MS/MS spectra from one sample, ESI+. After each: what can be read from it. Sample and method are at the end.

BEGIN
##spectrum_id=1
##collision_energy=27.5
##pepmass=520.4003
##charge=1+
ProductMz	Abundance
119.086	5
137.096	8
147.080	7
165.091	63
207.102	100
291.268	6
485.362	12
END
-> Likely formula C31H50O5 ([M+NH4]+, ion C31H54NO5+). Likely class: Prenol lipids.
Chance of each structure for C31H50O5 [M+NH4]+: CC(=O)Oc1c(C)c(C)c2c(c1C)CCC(C)(CCCC(C)CCCC(C)CCCC(C)C(=O)O)O2 (in silico) 9%; CCCCCCCCCC(C)CCCC1(C)CCc2c(C)c(OC(=O)C=CCOO)c(C)c(C)c2O1 3%; something else 88%
Peak assignments: 485.362 C31H49O4+ (loss of H2O + NH3); 291.268 C20H35O+; 207.102 C12H15O3+; 165.091 C10H13O2+; 147.080 C10H11O+; 137.096 C9H13O+; 119.086 C9H11+

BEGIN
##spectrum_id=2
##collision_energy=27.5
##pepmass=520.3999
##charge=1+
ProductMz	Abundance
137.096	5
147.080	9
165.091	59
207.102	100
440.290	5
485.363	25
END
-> Likely formula C31H50O5 ([M+NH4]+, ion C31H54NO5+).
Chance of each structure for C31H50O5 [M+NH4]+: CC(=O)Oc1c(C)c(C)c2c(c1C)CCC(C)(CCCC(C)CCCC(C)CCCC(C)C(=O)O)O2 (in silico) 9%; CCCCCCCCCC(C)CCCC1(C)CCc2c(C)c(OC(=O)C=CCOO)c(C)c(C)c2O1 3%; something else 88%
Peak assignments: 485.363 C31H49O4+ (loss of H2O + NH3); 207.102 C12H15O3+; 165.091 C10H13O2+; 147.080 C10H11O+; 137.096 C9H13O+

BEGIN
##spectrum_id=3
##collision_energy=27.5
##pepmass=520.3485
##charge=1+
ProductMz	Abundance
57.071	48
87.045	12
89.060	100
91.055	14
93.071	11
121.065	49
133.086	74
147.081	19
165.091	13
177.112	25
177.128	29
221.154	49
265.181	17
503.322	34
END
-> Likely formula C26H46O9 ([M+NH4]+, ion C26H50NO9+).
Peak assignments: 503.322 C26H47O9+ (loss of NH3); 265.181 C16H25O3+; 221.154 C14H21O2+; 177.128 C12H17O+; 177.112 C8H17O4+; 165.091 C10H13O2+; 147.081 C10H11O+; 133.086 C6H13O3+; 121.065 C8H9O+; 93.071 C7H9+; 91.055 C7H7+; 89.060 C4H9O2+; 87.045 C4H7O2+; 57.071 C4H9+

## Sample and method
Organism listed for the study: Ardisia japonica
Instrument: Q Exactive
Title: Reference metabolome of Ardisia japonica, several tissues, redundant spectra removed
